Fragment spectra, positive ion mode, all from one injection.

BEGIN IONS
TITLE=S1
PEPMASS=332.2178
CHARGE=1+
86.097 999 C5H12N+
185.165 836 C10H21N2O+
72.081 591 C4H10N+
244.133 588
88.076 354 C4H10NO+
313.329 339
106.087 326 C4H12NO2+
223.064 263
225.043 194
216.138 188 C14H18NO+
END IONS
Ion C15H30N3O5+, likely [M+H]+ of C15H29N3O5; structure open. tR 225 s. Collision energy 35.

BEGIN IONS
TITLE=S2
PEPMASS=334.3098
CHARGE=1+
95.086 999 C7H11+
81.070 762 C6H9+
317.283 709
109.102 513 C8H13+
272.259 499
67.055 477 C5H7+
123.117 340 C9H15+
107.086 269 C8H11+
228.232 239 C14H30NO+
86.097 210 C5H12N+
END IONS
The ion is C22H40NO+. tR 228 s. Collision energy 35.

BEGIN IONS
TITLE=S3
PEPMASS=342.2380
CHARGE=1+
229.155 999 C11H21N2O3+
70.066 638 C4H8N+
86.097 219 C5H12N+
183.149 180 C10H19N2O+
304.866 121
157.013 116
139.003 87
127.087 86 C6H11N2O+
211.144 63 C11H19N2O2+
304.887 62
END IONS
diprotin A, CCC(C)C(N)C(=O)N1CCCC1C(=O)NC(C(=O)O)C(C)CC or a close isomer (C17H31N3O4, [M+H]+). tR 234 s. Collision energy 35.
Chance of each structure for C17H31N3O4 [M+H]+: diprotin A, CCC(C)C(N)C(=O)N1CCCC1C(=O)NC(C(=O)O)C(C)CC (11%); Leu-Pro-Ile, CCC(C)C(NC(=O)C1CCCN1C(=O)C(N)CC(C)C)C(=O)O (4%); Ile-Pro-Leu, CCC(C)C(N)C(=O)N1CCCC1C(=O)NC(CC(C)C)C(=O)O (4%); something else (81%)

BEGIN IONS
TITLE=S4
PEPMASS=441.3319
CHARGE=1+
441.332 999 precursor
140.143 551 C9H18N+
102.092 475 C5H12NO+
341.243 264 C18H33N2O4+
58.066 230 C3H8N+
184.170 215 C11H22NO+
304.872 170
283.263 102
123.117 93 C9H15+
340.320 76
END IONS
Ion C24H45N2O5+, likely [M+H]+ of C24H44N2O5; structure open. tR 236 s. Collision energy 35.
Chance of each structure for C24H44N2O5 [M+H]+: CC1(C)CC(OC(=O)CCC(=O)OC2CC(C)(C)N(CCO)C(C)(C)C2)CC(C)(C)N1 (in silico) (12%); something else (88%)

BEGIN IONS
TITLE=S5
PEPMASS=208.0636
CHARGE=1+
162.058 999 C6H12NO2S+ (CH2O2 lost)
148.043 936 C5H10NO2S+ (C2H4O2 lost)
147.080 795
89.060 465 C4H9O2+
104.071 399 C4H10NO2+
136.087 322
102.038 314 C4H8NS+
110.072 274
173.133 199
166.061 195
END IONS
The ion is C7H14NO4S+. tR 237 s. Collision energy 35.

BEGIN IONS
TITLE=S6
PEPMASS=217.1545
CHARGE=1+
72.081 999 C4H10N+
200.201 440
88.076 342 C4H10NO+
106.087 314 C4H12NO2+
70.066 295 C4H8N+
102.092 125 C5H12NO+
71.086 62 C5H11+
55.055 53 C4H7+
174.185 52
57.071 51 C4H9+
END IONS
Ion C10H21N2O3+, likely [M+H]+ of C10H20N2O3; structure open. tR 239 s. Collision energy 35.
Chance of each structure for C10H20N2O3 [M+H]+: Valylvaline, CC(C)C(N)C(=O)NC(C(=O)O)C(C)C (14%); something else (86%)

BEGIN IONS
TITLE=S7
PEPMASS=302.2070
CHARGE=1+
102.092 999 C5H12NO+
143.118 703 C7H15N2O+
86.097 487 C5H12N+
72.081 401 C4H10N+
284.295 329
123.117 322 C9H15+
88.076 295 C4H10NO+
157.134 275 C8H17N2O+
106.087 267 C4H12NO2+
202.107 178 C9H16NO4+
END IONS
Ion C14H28N3O4+, likely [M+H]+ of C14H27N3O4; structure open. tR 239 s. Collision energy 35.

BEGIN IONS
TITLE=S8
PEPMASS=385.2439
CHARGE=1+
215.139 999 C10H19N2O3+
70.066 530 C4H8N+
155.082 271 C7H11N2O2+
127.087 214 C6H11N2O+
272.160 169 C12H22N3O4+
86.097 108 C5H12N+
169.133 75 C9H17N2O+
286.176 36
304.874 34
102.092 33
END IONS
Ion C18H33N4O5+, likely [M+H]+ of C18H32N4O5; structure open. tR 240 s. Collision energy 35.
Chance of each structure for C18H32N4O5 [M+H]+: CC(C)CC(N)C(=O)NCC(=O)N1CCCC1C(=O)NC(C(=O)O)C(C)C (in silico) (11%); CCC(C)C(N)C(=O)NCC(=O)N1CCCC1C(=O)NC(C(=O)O)C(C)C (in silico) (9%); something else (80%)

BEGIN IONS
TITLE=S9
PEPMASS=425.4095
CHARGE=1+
88.076 999 C4H10NO+
136.076 123 C8H10NO+
70.066 86 C4H8N+
116.071 76 C5H10NO2+
120.081 67 C8H10N+
215.139 46
283.144 39
312.191 28
86.061 22
183.150 22
END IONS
Best formula C26H52N2O2 as [M+H]+; not identified further. tR 240 s. Collision energy 35.

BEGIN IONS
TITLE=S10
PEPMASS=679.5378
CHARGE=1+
538.520 999 C34H68NO3+
312.290 318 C19H38NO2+
539.523 187
520.508 177 C34H66NO2+
294.279 166 C19H36NO+
95.086 126 C7H11+
495.266 121
252.269 119 C17H34N+
81.071 107 C6H9+
109.102 86 C8H13+
END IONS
Ion C36H76N2O7P+, likely [M+H]+ of C36H75N2O7P; structure open. Class: Organic phosphoric acids and derivatives. tR 241 s. Collision energy 35.

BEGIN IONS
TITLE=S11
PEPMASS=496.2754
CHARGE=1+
70.066 999 C4H8N+
183.149 467 C10H19N2O+
351.202 427
266.113 358 C12H16N3O4+
304.869 179
183.077 96 C8H11N2O3+
211.145 94 C11H19N2O2+
158.154 65 C9H20NO+
169.061 58 C7H9N2O3+
229.154 50 C11H21N2O3+
END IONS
Ion C23H38N5O7+, likely [M+H]+ of C23H37N5O7; structure open. Class: Polypeptides. tR 242 s. Collision energy 35.
Chance of each structure for C23H37N5O7 [M+H]+: CCC(C)C(NC(=O)C1CCCN1C(=O)CNC(=O)C1CCC(=O)N1)C(=O)NC(C(=O)O)C(C)C (in silico) (8%); CC(C)CC(NC(=O)C1CCCN1C(=O)CNC(=O)C1CCC(=O)N1)C(=O)NC(C(=O)O)C(C)C (in silico) (6%); something else (86%)

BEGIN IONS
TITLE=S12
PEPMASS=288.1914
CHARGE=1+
72.081 999 C4H10N+
171.149 622 C9H19N2O+
86.097 218 C5H12N+
189.123 163 C8H17N2O3+ (C5H9NO lost)
199.144 154 C10H19N2O2+ (C3H7NO2 lost)
185.165 113 C10H21N2O+
143.118 62 C7H15N2O+
171.113 28
55.055 26
213.160 26
END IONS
Ion C13H26N3O4+, likely [M+H]+ of C13H25N3O4; structure open. tR 243 s. Collision energy 35.
Chance of each structure for C13H25N3O4 [M+H]+: Val-Val-Ala, CC(NC(=O)C(NC(=O)C(N)C(C)C)C(C)C)C(=O)O (27%); Val-Ala-Val, CC(NC(=O)C(N)C(C)C)C(=O)NC(C(=O)O)C(C)C (7%); something else (66%)

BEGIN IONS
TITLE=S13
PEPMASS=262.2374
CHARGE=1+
262.237 999 precursor
200.201 702 C12H26NO+ (C2H6O2 lost)
88.076 118 C4H10NO+
102.092 72 C5H12NO+
70.066 72 C4H8N+
244.227 49 C14H30NO2+ (H2O lost)
201.205 38
120.081 26
245.092 24
202.178 22
END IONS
The ion is C14H32NO3+. Class: Organonitrogen compounds. tR 243 s. Collision energy 35.

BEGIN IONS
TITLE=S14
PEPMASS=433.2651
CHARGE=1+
173.128 999 C8H17N2O2+
86.097 724 C5H12N+
201.123 537 C9H17N2O3+
233.150 218 C10H21N2O4+
70.066 194 C4H8N+
263.138 175
72.081 135 C4H10N+
215.139 129 C10H19N2O3+
101.071 124 C4H9N2O+
120.081 93 C8H10N+
END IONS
Ion C19H37N4O7+, likely [M+H]+ of C19H36N4O7; structure open. tR 244 s. Collision energy 35.
Chance of each structure for C19H36N4O7 [M+H]+: CC(C)CC(NC(=O)C(NC(=O)C(N)C(C)O)C(C)C)C(=O)NC(C(=O)O)C(C)O (in silico) (8%); CCC(C)C(NC(=O)C(NC(=O)C(N)C(C)O)C(C)C)C(=O)NC(C(=O)O)C(C)O (in silico) (3%); something else (89%)

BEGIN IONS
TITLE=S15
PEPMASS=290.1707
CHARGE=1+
143.118 999 C7H15N2O+
72.081 600 C4H10N+
86.097 465 C5H12N+
171.113 200 C8H15N2O2+
173.128 176 C8H17N2O2+
120.066 146 C4H10NO3+
131.082 133 C5H11N2O2+
74.061 117 C3H8NO+
157.134 116 C8H17N2O+
159.076 106 C6H11N2O3+
END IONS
Ion C12H24N3O5+, likely [M+H]+ of C12H23N3O5; structure open. tR 246 s. Collision energy 35.
Chance of each structure for C12H23N3O5 [M+H]+: Gly-Thr-Ile, CCC(C)C(NC(=O)C(NC(=O)CN)C(C)O)C(=O)O (8%); Ser-Ala-Ile, CCC(C)C(NC(=O)C(C)NC(=O)C(N)CO)C(=O)O (4%); Gly-Ile-Thr, CCC(C)C(NC(=O)CN)C(=O)NC(C(=O)O)C(C)O (4%); something else (84%)

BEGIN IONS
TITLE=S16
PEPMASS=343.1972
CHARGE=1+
70.066 999 C4H8N+
127.087 702 C6H11N2O+
155.081 691 C7H11N2O2+
244.129 452 C10H18N3O4+ (C5H9NO lost)
169.134 331 C9H17N2O+
187.108 323 C8H15N2O3+
282.279 272
86.097 218 C5H12N+
240.232 199
147.076 171 C5H11N2O3+
END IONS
Ion C15H27N4O5+, likely [M+H]+ of C15H26N4O5; structure open. tR 246 s. Collision energy 35.

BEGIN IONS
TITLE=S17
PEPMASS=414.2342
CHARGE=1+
244.129 999 C10H18N3O4+
70.066 699 C4H8N+
187.108 570 C8H15N2O3+
155.081 465 C7H11N2O2+
127.087 427 C6H11N2O+
143.118 233 C7H15N2O+
147.076 139 C5H11N2O3+
86.097 114 C5H12N+
72.081 112 C4H10N+
226.119 93 C10H16N3O3+
END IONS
Ion C18H32N5O6+, likely [M+H]+ of C18H31N5O6; structure open. Class: Polypeptides. tR 246 s. Collision energy 35.

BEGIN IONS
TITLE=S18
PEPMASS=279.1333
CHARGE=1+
136.076 999 C8H10NO+ tyrosine immonium
116.071 837 C5H10NO2+ (piece *N1CCCC1C(=O)O)
70.066 424 C4H8N+ pyrrolinium (proline/pyrrolidine immonium)
120.081 265 C8H10N+ phenylalanine immonium
149.023 169 C8H5O3+
279.133 165 precursor
132.066 84
119.049 63 C8H7O+
166.053 60
205.145 54
END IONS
[M+H]+ of tyrosyl-proline (C14H18N2O4); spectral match. NC(Cc1ccc(O)cc1)C(=O)N1CCCC1C(=O)O. tR 246 s. Collision energy 35.

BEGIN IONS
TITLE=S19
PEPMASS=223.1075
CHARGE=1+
120.081 999 C8H10N+ phenylalanine immonium
166.086 482 C9H12NO2+ (piece *NC(Cc1ccccc1)C(=O)O)
177.102 162 C10H13N2O+ (CH2O2 lost)
223.108 49 precursor
121.084 44
110.072 33
178.134 30
167.090 23
END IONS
Neutral formula C11H14N2O3 ([M+H]+); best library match Glycyl-L-phenylalanine, SMILES NCC(=O)NC(Cc1ccccc1)C(=O)O. tR 246 s. Collision energy 35.

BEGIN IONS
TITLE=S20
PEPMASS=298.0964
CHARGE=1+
136.062 999 C5H6N5+ protonated adenine
61.011 47 C2H5S+
298.097 44 precursor
145.032 36 C6H9O2S+
97.029 26 C5H5O2+
75.027 23 C3H7S+
110.072 23
163.042 21 C6H11O3S+ (piece *C1OC(CSC)C(O)C1O)
END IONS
Neutral formula C11H15N5O3S ([M+H]+); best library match 5'-methylthioadenosine, SMILES CSCC1OC(n2cnc3c(N)ncnc32)C(O)C1O. tR 247 s. Collision energy 35.

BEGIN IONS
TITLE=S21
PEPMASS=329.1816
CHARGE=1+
70.066 999 C4H8N+
127.087 925 C6H11N2O+
155.081 901 C7H11N2O2+
169.134 566 C9H17N2O+
72.081 290 C4H10N+
197.129 271 C10H17N2O2+
120.081 210 C8H10N+
292.118 157
310.128 148
166.086 146 C9H12NO2+
END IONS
Ion C14H25N4O5+, likely [M+H]+ of C14H24N4O5; structure open. tR 248 s. Collision energy 35.
Chance of each structure for C14H24N4O5 [M+H]+: CC(C)C(NC(=O)C1CCCN1C(=O)CN)C(=O)NCC(=O)O (in silico) (20%); something else (80%)

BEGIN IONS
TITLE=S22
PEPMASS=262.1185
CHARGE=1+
245.092 999 C13H13N2O3+ (NH3 lost)
203.081 644 C11H11N2O2+ (C2H5NO lost)
159.092 393 C10H11N2+
144.081 341 C10H10N+
175.087 315
120.081 275
116.071 253
70.066 205
200.201 182
130.065 182 C9H8N+
END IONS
C13H15N3O3, [M+H]+: Trp-gly or an isomer (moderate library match). NC(Cc1c[nH]c2ccccc12)C(=O)NCC(=O)O. tR 248 s. Collision energy 35.

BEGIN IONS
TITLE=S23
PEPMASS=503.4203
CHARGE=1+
120.081 999 C8H10N+
166.086 731 C9H12NO2+
70.066 84 C4H8N+
244.129 51
86.097 44 C5H12N+
121.084 40
149.060 39
131.049 35
72.081 28
167.090 28
END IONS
Ion C31H55N2O3+, likely [M+NH4]+ of C31H51NO3; structure open. tR 248 s. Collision energy 35.

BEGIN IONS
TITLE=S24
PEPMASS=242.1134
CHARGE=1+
242.113 999 precursor
196.108 407 C9H14N3O2+ (CH2O2 lost)
197.128 222
86.097 194 C5H12N+
212.103 146 C9H14N3O3+ (CH2O lost)
225.123 113
84.045 85 C4H6NO+
129.066 54 C5H9N2O2+
214.119 44 C9H16N3O3+ (CO lost)
132.102 33 C6H14NO2+
END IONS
The ion is C10H16N3O4+. tR 249 s. Collision energy 35.

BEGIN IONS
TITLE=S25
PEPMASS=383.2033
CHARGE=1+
156.077 999 C6H10N3O2+
213.098 867 C8H13N4O3+
110.072 618 C5H8N3+
195.088 297 C8H11N4O2+
143.118 262 C7H15N2O+
72.081 201 C4H10N+
167.093 193 C7H11N4O+
70.066 188 C4H8N+
383.204 177 precursor
155.082 81 C7H11N2O2+
END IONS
Ion C16H27N6O5+, likely [M+H]+ of C16H26N6O5; structure open. Class: Polypeptides. tR 249 s. Collision energy 35.
Chance of each structure for C16H26N6O5 [M+H]+: CC(N)C(=O)NC(C(=O)NCC(=O)NC(Cc1cnc[nH]1)C(=O)O)C(C)C (in silico) (18%); something else (82%)

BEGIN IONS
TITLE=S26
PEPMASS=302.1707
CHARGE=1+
132.066 999 C5H10NO3+
70.066 785 C4H8N+
143.118 675 C7H15N2O+
189.087 426 C7H13N2O4+
86.097 424 C5H12N+
159.092 336 C10H11N2+
86.061 310 C4H8NO+
116.071 204 C5H10NO2+
285.123 139
72.081 138 C4H10N+
END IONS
Ion C13H24N3O5+, likely [M+H]+ of C13H23N3O5; structure open. tR 249 s. Collision energy 35.

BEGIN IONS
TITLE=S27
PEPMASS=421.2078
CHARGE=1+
217.118 999 C9H17N2O4+
70.066 731 C4H8N+
120.081 264 C8H10N+
177.102 209 C10H13N2O+
199.108 67 C9H15N2O3+
86.097 52 C5H12N+
218.122 44
338.171 42 C16H24N3O5+ (C4H5NO lost)
130.050 27
116.071 24
END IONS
Ion C20H29N4O6+, likely [M+H]+ of C20H28N4O6; structure open. tR 249 s. Collision energy 35.
Chance of each structure for C20H28N4O6 [M+H]+: CC(O)C(NC(=O)C1CCCN1C(=O)C(Cc1ccccc1)NC(=O)CN)C(=O)O (in silico) (20%); something else (80%)

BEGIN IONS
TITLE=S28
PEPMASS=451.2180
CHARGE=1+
217.118 999 C9H17N2O4+
70.066 731 C4H8N+
120.081 368 C8H10N+
207.113 317 C11H15N2O2+
166.086 143 C9H12NO2+
86.097 95 C5H12N+
199.108 55 C9H15N2O3+
162.091 53 C10H12NO+
72.081 47 C4H10N+
218.122 41
END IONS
The ion is C21H31N4O7+. tR 249 s. Collision energy 35.

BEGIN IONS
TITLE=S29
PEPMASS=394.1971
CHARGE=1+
120.081 999 C8H10N+
166.086 493 C9H12NO2+
86.097 114 C5H12N+
189.087 76 C7H13N2O4+
309.181 69 C16H25N2O4+ (C3H3NO2 lost)
311.160 58
211.108 55 C10H15N2O3+
70.066 52 C4H8N+
201.124 51 C9H17N2O3+
235.108 51 C12H15N2O3+
END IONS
Ion C19H28N3O6+, likely [M+H]+ of C19H27N3O6; structure open. tR 249 s. Collision energy 35.

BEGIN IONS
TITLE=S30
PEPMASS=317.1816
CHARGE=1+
86.097 999 C5H12N+
143.118 896 C7H15N2O+
147.076 796 C5H11N2O3+
130.050 537 C5H8NO3+
70.066 424 C4H8N+
72.081 404 C4H10N+
157.134 328 C8H17N2O+
171.113 250 C8H15N2O2+
133.061 227 C4H9N2O3+
116.071 216 C5H10NO2+
END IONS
Ion C13H25N4O5+, likely [M+H]+ of C13H24N4O5; structure open. tR 250 s. Collision energy 35.

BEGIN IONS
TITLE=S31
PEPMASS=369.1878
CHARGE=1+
156.077 999 C6H10N3O2+
110.072 610 C5H8N3+
270.120 296 C10H16N5O4+ (C5H9NO lost)
213.098 277 C8H13N4O3+
369.188 235 precursor
72.082 109 C4H10N+
195.088 91 C8H11N4O2+
120.081 73 C8H10N+
70.066 65 C4H8N+
167.093 65 C7H11N4O+
END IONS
Ion C15H25N6O5+, likely [M+H]+ of C15H24N6O5; structure open. Class: Polypeptides. tR 250 s. Collision energy 35.
Chance of each structure for C15H24N6O5 [M+H]+: CC(C)C(N)C(=O)NCC(=O)NCC(=O)NC(Cc1cnc[nH]1)C(=O)O (in silico) (20%); something else (80%)

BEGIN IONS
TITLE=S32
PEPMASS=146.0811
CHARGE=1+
100.076 999 C5H10NO+ (CH2O2 lost)
86.061 206 C4H8NO+ (C2H4O2 lost)
100.022 155
82.066 154 C5H8N+ (CH2O2 + H2O lost)
146.081 117 precursor
128.071 64 C6H10NO2+ (H2O lost)
137.958 55
51.945 50
73.080 47
99.059 45
END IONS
Ion C6H12NO3+, likely [M+H]+ of C6H11NO3; structure open. tR 250 s. Collision energy 35.
Chance of each structure for C6H11NO3 [M+H]+: CN1CC(O)CC1C(=O)O (30%); O=C(O)C1CCC(O)CN1 (9%); something else (61%)

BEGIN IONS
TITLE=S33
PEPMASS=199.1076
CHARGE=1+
199.108 999 precursor
163.087 661 C9H11N2O+ (2 H2O lost)
181.097 633 C9H13N2O2+ (H2O lost)
153.102 397 C8H13N2O+ (CH2O2 lost)
121.076 302 C7H9N2+ (C2H6O3 lost)
125.071 246 C6H9N2O+ (C3H6O2 lost)
135.092 244 C8H11N2+ (CH2O2 + H2O lost)
70.066 223 C4H8N+
153.139 119
110.072 113
END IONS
Ion C9H15N2O3+, likely [M+H]+ of C9H14N2O3; structure open. tR 251 s. Collision energy 35.
Chance of each structure for C9H14N2O3 [M+H]+: 2-Methyl-3-(2',3',4'-trihydroxybutyl)pyrazine, Cc1nccnc1CC(O)C(O)CO (26%); 4-(6-methylpyrazin-2-yl)butane-1,2,3-triol, Cc1cncc(CC(O)C(O)CO)n1 (22%); something else (52%)

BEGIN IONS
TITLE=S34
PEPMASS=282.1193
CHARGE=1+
150.078 999 C6H8N5+
136.062 721 C5H6N5+
136.076 232 C8H10NO+
110.072 216 C5H8N3+
282.120 200 precursor
120.081 130 C8H10N+
72.081 105 C4H10N+
70.066 98 C4H8N+
156.077 90 C6H10N3O2+
95.061 84 C5H7N2+
END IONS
The ion is C11H16N5O4+. tR 251 s. Collision energy 35.

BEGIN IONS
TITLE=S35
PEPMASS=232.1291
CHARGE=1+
86.097 999 C5H12N+
72.081 969 C4H10N+
152.071 788 C8H10NO2+ (CH8N2O2 lost)
198.076 596
133.061 458 C4H9N2O3+ (C5H9NO lost)
158.097 369
173.092 315 C7H13N2O3+ (C2H5NO lost)
127.087 310 C6H11N2O+
74.061 267 C3H8NO+
215.103 261 C9H15N2O4+ (NH3 lost)
END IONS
Ion C9H18N3O4+, likely [M+H]+ of C9H17N3O4; structure open. tR 251 s. Collision energy 35.

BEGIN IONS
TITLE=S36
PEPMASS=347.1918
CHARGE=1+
86.097 999 C5H12N+
72.081 439 C4H10N+
147.076 414 C5H11N2O3+
130.050 334 C5H8NO3+
173.129 333 C8H17N2O2+
201.123 244 C9H17N2O3+
216.098 161 C8H14N3O4+
217.082 145 C8H13N2O5+
143.118 140 C7H15N2O+
188.071 125 C11H10NO2+
END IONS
Ion C14H27N4O6+, likely [M+H]+ of C14H26N4O6; structure open. tR 251 s. Collision energy 35.

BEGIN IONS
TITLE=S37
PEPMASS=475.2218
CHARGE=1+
229.155 999 C11H21N2O3+
70.066 737 C4H8N+
171.076 225 C7H11N2O3+
86.097 133 C5H12N+
219.080 109 C8H15N2O3S+
120.081 82 C8H10N+
230.158 71
72.081 59 C4H10N+
166.086 57 C9H12NO2+
183.149 50 C10H19N2O+
END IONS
Ion C20H35N4O7S+, likely [M+H]+ of C20H34N4O7S; structure open. tR 251 s. Collision energy 35.
Chance of each structure for C20H34N4O7S [M+H]+: CCC(C)C(NC(=O)C1CCCN1C(=O)C(CCSC)NC(=O)C(N)CC(=O)O)C(=O)O (in silico) (8%); CSCCC(NC(=O)C(N)CC(=O)O)C(=O)N1CCCC1C(=O)NC(CC(C)C)C(=O)O (in silico) (4%); something else (88%)

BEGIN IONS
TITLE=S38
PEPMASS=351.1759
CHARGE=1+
267.134 999 C13H19N2O4+ (CH8O4 lost)
315.155 193 C14H23N2O6+ (2 H2O lost)
221.129 156 C12H17N2O2+
297.145 143 C14H21N2O5+ (3 H2O lost)
120.081 140 C8H10N+
189.123 126 C8H17N2O3+
86.097 119 C5H12N+
150.092 111 C9H12NO+
72.082 82 C4H10N+
164.107 81 C10H14NO+
END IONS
Ion C14H27N2O8+, likely [M+H]+ of C14H26N2O8; structure open. tR 253 s. Collision energy 35.

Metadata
Organism: Bacteroides fragilis
MS platform: Thermo Q-Exactive HF
Method: HILIC-HRMS
Strain: ATCC 25285
Material: microbial cells
Treatment: 13C-labelled inulin tracer
Time: 24 h
Data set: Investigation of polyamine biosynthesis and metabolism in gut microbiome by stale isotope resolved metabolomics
